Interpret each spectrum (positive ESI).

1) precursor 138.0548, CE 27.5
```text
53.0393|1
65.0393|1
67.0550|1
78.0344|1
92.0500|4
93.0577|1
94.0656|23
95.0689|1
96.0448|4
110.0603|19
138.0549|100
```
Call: The ion is C7H8NO2+.
Peaks:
  m/z 65.0393 C5H5+ loss of C2H3NO2
  m/z 67.0550 C5H7+ loss of C2HNO2
  m/z 92.0500 C6H6N+ loss of CH2O2
  m/z 94.0656 C6H8N+ loss of CO2
  m/z 96.0448 C5H6NO+ loss of C2H2O
  m/z 110.0603 C6H8NO+ loss of CO
  m/z 138.0549 C7H8NO2+ (precursor)

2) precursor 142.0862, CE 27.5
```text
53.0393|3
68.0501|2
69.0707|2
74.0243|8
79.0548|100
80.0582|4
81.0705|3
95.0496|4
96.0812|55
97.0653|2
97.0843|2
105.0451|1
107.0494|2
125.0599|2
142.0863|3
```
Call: The ion is C7H12NO2+. Likely class: Carboxylic acids and derivatives.
Peaks:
  m/z 74.0243 C2H4NO2+ loss of C5H8
  m/z 79.0548 C6H7+ loss of CH5NO2
  m/z 95.0496 C6H7O+ loss of CH5NO
  m/z 96.0812 C6H10N+ loss of CH2O2
  m/z 142.0863 C7H12NO2+ (precursor)

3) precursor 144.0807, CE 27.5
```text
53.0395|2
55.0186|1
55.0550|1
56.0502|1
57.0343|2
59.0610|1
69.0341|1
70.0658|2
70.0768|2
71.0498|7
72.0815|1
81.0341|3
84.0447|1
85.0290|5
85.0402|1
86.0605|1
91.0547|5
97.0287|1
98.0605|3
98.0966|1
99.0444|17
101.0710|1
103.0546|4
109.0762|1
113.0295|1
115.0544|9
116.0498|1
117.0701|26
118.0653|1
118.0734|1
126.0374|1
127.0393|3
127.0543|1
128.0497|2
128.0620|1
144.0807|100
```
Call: The ion is C10H10N+.
Peaks:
  m/z 53.0395 C4H5+ loss of C6H5N
  m/z 91.0547 C7H7+ loss of C3H3N
  m/z 103.0546 C8H7+ loss of C2H3N
  m/z 115.0544 C9H7+ loss of CH3N
  m/z 117.0701 C9H9+ loss of HCN
  m/z 118.0653 C8H8N+ loss of C2H2
  m/z 127.0543 C10H7+ loss of NH3
  m/z 128.0497 C9H6N+ loss of CH4
  m/z 144.0807 C10H10N+ (precursor)

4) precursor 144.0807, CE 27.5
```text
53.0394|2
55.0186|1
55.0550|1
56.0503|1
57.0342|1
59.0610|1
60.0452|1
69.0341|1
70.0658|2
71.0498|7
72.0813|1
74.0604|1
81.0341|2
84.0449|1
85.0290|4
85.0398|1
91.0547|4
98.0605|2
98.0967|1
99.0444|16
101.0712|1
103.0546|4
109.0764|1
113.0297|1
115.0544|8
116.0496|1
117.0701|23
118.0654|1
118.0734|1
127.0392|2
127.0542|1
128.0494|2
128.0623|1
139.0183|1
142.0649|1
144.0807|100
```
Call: The ion is C10H10N+.
Peaks:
  m/z 53.0394 C4H5+ loss of C6H5N
  m/z 91.0547 C7H7+ loss of C3H3N
  m/z 103.0546 C8H7+ loss of C2H3N
  m/z 115.0544 C9H7+ loss of CH3N
  m/z 117.0701 C9H9+ loss of HCN
  m/z 118.0654 C8H8N+ loss of C2H2
  m/z 127.0542 C10H7+ loss of NH3
  m/z 128.0494 C9H6N+ loss of CH4
  m/z 144.0807 C10H10N+ (precursor)

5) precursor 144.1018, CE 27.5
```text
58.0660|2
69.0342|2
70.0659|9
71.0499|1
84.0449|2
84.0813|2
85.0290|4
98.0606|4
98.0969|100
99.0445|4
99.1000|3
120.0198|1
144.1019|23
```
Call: The ion is C7H14NO2+.
Peaks:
  m/z 70.0659 C4H8N+ loss of C3H6O2
  m/z 85.0290 C4H5O2+ loss of C3H9N
  m/z 98.0969 C6H12N+ loss of CH2O2
  m/z 144.1019 C7H14NO2+ (precursor)

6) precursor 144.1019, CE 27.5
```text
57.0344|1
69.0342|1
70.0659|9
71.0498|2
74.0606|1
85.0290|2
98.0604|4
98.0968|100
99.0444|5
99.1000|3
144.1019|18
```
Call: The ion is C7H14NO2+.
Peaks:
  m/z 70.0659 C4H8N+ loss of C3H6O2
  m/z 98.0604 C5H8NO+ loss of C2H6O
  m/z 98.0968 C6H12N+ loss of CH2O2
  m/z 99.0444 C5H7O2+ loss of C2H7N
  m/z 144.1019 C7H14NO2+ (precursor)

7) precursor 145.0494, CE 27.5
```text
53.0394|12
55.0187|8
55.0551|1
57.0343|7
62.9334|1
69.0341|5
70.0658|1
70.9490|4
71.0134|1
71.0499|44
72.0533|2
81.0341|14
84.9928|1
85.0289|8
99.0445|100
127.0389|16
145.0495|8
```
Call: The ion is C6H9O4+.
Peaks:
  m/z 53.0394 C4H5+ loss of C2H4O4
  m/z 55.0187 C3H3O+ loss of C3H6O3
  m/z 57.0343 C3H5O+ loss of C3H4O3
  m/z 69.0341 C4H5O+ loss of C2H4O3
  m/z 71.0499 C4H7O+ loss of C2H2O3
  m/z 81.0341 C5H5O+ loss of CH2O2 + H2O
  m/z 85.0289 C4H5O2+ loss of C2H4O2
  m/z 99.0445 C5H7O2+ loss of CH2O2
  m/z 127.0389 C6H7O3+ loss of H2O
  m/z 145.0495 C6H9O4+ (precursor)

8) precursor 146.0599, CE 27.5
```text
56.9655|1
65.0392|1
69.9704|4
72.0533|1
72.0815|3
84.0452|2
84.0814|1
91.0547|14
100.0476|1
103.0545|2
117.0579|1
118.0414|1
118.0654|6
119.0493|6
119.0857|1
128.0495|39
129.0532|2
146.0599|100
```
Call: The ion is C9H8NO+.
Peaks:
  m/z 91.0547 C7H7+ loss of C2HNO
  m/z 103.0545 C8H7+ loss of HNCO
  m/z 118.0654 C8H8N+ loss of CO
  m/z 119.0493 C8H7O+ loss of HCN
  m/z 128.0495 C9H6N+ loss of H2O
  m/z 146.0599 C9H8NO+ (precursor)

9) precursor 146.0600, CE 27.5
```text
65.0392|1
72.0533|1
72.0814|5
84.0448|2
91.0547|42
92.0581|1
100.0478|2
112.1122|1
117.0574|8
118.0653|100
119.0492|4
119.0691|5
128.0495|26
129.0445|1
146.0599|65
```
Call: The ion is C9H8NO+.
Peaks:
  m/z 91.0547 C7H7+ loss of C2HNO
  m/z 118.0653 C8H8N+ loss of CO
  m/z 119.0492 C8H7O+ loss of HCN
  m/z 128.0495 C9H6N+ loss of H2O
  m/z 146.0599 C9H8NO+ (precursor)

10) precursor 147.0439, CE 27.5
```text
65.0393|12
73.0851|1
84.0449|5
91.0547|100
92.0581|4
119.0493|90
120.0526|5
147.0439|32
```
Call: The ion is C9H7O2+.
Peaks:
  m/z 65.0393 C5H5+ loss of C4H2O2
  m/z 91.0547 C7H7+ loss of C2O2
  m/z 119.0493 C8H7O+ loss of CO
  m/z 147.0439 C9H7O2+ (precursor)

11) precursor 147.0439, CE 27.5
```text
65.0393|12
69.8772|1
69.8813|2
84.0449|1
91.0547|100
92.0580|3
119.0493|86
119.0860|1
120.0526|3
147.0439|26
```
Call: The ion is C9H7O2+.
Peaks:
  m/z 65.0393 C5H5+ loss of C4H2O2
  m/z 91.0547 C7H7+ loss of C2O2
  m/z 119.0493 C8H7O+ loss of CO
  m/z 147.0439 C9H7O2+ (precursor)

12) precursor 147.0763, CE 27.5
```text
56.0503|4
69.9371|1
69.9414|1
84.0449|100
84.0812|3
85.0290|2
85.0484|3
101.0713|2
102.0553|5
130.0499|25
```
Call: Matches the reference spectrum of Glutamine. Formula C5H10N2O3, ion [M+H]+, structure N=C(O)CCC(N)C(=O)O.
Peaks:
  m/z 56.0503 C3H6N+ loss of C2H5NO3
  m/z 84.0449 C4H6NO+ loss of CH5NO2
  m/z 85.0290 C4H5O2+ loss of CH6N2O
  m/z 101.0713 C4H9N2O+ loss of CH2O2
  m/z 102.0553 C4H8NO2+ loss of CH3NO
  m/z 130.0499 C5H8NO3+ loss of NH3

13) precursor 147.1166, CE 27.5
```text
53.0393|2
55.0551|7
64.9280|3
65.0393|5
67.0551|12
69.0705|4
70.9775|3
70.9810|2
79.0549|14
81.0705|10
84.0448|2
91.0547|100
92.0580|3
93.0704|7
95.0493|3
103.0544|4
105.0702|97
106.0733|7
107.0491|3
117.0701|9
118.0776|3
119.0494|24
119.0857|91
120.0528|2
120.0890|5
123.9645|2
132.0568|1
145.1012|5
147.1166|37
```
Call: The ion is C11H15+.
Peaks:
  m/z 55.0551 C4H7+ loss of C7H8
  m/z 65.0393 C5H5+ loss of C6H10
  m/z 67.0551 C5H7+ loss of C6H8
  m/z 79.0549 C6H7+ loss of C5H8
  m/z 81.0705 C6H9+ loss of C5H6
  m/z 91.0547 C7H7+ loss of C4H8
  m/z 93.0704 C7H9+ loss of C4H6
  m/z 105.0702 C8H9+ loss of C3H6
  m/z 117.0701 C9H9+ loss of C2H6
  m/z 119.0857 C9H11+ loss of C2H4
  m/z 147.1166 C11H15+ (precursor)

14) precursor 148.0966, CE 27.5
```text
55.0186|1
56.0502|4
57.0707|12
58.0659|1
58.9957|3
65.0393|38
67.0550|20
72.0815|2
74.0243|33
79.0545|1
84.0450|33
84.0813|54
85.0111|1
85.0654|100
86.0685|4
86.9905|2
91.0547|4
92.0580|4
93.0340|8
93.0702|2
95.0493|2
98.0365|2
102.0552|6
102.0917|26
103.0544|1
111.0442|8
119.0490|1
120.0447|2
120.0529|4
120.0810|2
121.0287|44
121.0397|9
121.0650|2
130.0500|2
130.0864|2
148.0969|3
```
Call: The ion is C6H14NO3+. Likely class: Carboxylic acids and derivatives.
Peaks:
  m/z 57.0707 C4H9+ loss of C2H5NO3
  m/z 65.0393 C5H5+ loss of CH9NO3
  m/z 67.0550 C5H7+ loss of CH7NO3
  m/z 74.0243 C2H4NO2+ loss of C4H10O
  m/z 84.0450 C4H6NO+ loss of C2H8O2
  m/z 84.0813 C5H10N+ loss of CH2O2 + H2O
  m/z 85.0654 C5H9O+ loss of CH5NO2
  m/z 102.0552 C4H8NO2+ loss of C2H6O
  m/z 102.0917 C5H12NO+ loss of CH2O2
  m/z 148.0969 C6H14NO3+ (precursor)

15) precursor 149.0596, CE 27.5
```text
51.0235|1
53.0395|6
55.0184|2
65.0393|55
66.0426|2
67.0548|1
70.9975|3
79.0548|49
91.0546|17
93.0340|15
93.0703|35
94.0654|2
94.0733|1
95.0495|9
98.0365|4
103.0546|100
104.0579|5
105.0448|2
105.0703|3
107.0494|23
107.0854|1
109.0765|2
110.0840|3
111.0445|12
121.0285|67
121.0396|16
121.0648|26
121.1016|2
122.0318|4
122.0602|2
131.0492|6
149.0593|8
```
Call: The ion is C9H9O2+.
Peaks:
  m/z 53.0395 C4H5+ loss of C5H4O2
  m/z 65.0393 C5H5+ loss of C4H4O2
  m/z 79.0548 C6H7+ loss of C3H2O2
  m/z 91.0546 C7H7+ loss of C2H2O2
  m/z 93.0340 C6H5O+ loss of C3H4O
  m/z 93.0703 C7H9+ loss of C2O2
  m/z 95.0495 C6H7O+ loss of C3H2O
  m/z 103.0546 C8H7+ loss of CH2O2
  m/z 107.0494 C7H7O+ loss of C2H2O
  m/z 111.0445 C6H7O2+ loss of C3H2
  m/z 121.0285 C7H5O2+ loss of C2H4
  m/z 121.0648 C8H9O+ loss of CO
  m/z 131.0492 C9H7O+ loss of H2O
  m/z 149.0593 C9H9O2+ (precursor)

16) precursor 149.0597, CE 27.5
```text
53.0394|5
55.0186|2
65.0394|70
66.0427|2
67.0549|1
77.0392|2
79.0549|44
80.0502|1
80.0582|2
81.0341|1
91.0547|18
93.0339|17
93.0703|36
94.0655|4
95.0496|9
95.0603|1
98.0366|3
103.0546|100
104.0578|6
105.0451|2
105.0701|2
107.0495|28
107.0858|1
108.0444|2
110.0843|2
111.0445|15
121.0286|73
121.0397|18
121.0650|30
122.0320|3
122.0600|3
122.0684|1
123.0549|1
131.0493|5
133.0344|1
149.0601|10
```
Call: The ion is C9H9O2+.
Peaks:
  m/z 53.0394 C4H5+ loss of C5H4O2
  m/z 65.0394 C5H5+ loss of C4H4O2
  m/z 79.0549 C6H7+ loss of C3H2O2
  m/z 91.0547 C7H7+ loss of C2H2O2
  m/z 93.0339 C6H5O+ loss of C3H4O
  m/z 93.0703 C7H9+ loss of C2O2
  m/z 95.0496 C6H7O+ loss of C3H2O
  m/z 103.0546 C8H7+ loss of CH2O2
  m/z 107.0495 C7H7O+ loss of C2H2O
  m/z 111.0445 C6H7O2+ loss of C3H2
  m/z 121.0286 C7H5O2+ loss of C2H4
  m/z 121.0650 C8H9O+ loss of CO
  m/z 131.0493 C9H7O+ loss of H2O
  m/z 149.0601 C9H9O2+ (precursor)

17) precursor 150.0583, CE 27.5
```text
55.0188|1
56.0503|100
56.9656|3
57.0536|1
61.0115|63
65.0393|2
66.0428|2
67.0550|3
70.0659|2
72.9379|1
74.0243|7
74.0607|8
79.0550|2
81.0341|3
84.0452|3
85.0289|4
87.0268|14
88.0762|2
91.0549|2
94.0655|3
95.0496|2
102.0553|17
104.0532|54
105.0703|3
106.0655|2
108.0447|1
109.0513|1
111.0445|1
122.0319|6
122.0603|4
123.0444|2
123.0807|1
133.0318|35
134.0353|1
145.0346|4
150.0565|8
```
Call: Best structure, with high confidence: Methionine, CSCCC(N)C(=O)O (C5H11NO2S, [M+H]+).
Candidates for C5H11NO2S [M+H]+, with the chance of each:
  0.91 Methionine, CSCCC(N)C(=O)O
  0.09 not listed
Peaks:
  m/z 56.0503 C3H6N+ loss of C2H6O2S
  m/z 61.0115 C2H5S+ loss of C3H7NO2
  m/z 74.0243 C2H4NO2+ loss of C3H8S
  m/z 74.0607 C3H8NO+ loss of C2H4OS
  m/z 85.0289 C4H5O2+ loss of CH7NS
  m/z 87.0268 C4H7S+ loss of CH5NO2
  m/z 102.0553 C4H8NO2+ loss of CH4S
  m/z 104.0532 C4H10NS+ loss of CH2O2
  m/z 133.0318 C5H9O2S+ loss of NH3

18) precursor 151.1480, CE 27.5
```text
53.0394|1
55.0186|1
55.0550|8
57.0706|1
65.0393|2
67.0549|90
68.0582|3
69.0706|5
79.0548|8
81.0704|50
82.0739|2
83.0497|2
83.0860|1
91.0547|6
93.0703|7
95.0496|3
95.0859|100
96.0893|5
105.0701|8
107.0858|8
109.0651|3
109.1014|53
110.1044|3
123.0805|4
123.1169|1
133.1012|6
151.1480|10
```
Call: The ion is C11H19+.
Peaks:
  m/z 55.0550 C4H7+ loss of C7H12
  m/z 67.0549 C5H7+ loss of C6H12
  m/z 69.0706 C5H9+ loss of C6H10
  m/z 79.0548 C6H7+ loss of C5H12
  m/z 81.0704 C6H9+ loss of C5H10
  m/z 93.0703 C7H9+ loss of C4H10
  m/z 95.0859 C7H11+ loss of C4H8
  m/z 107.0858 C8H11+ loss of C3H8
  m/z 109.1014 C8H13+ loss of C3H6
  m/z 151.1480 C11H19+ (precursor)

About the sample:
Species named by the depositors: Passiflora edulis
Mass spectrometer: Q Exactive
Title: Reference metabolome of Passiflora edulis, several tissues, redundant spectra removed
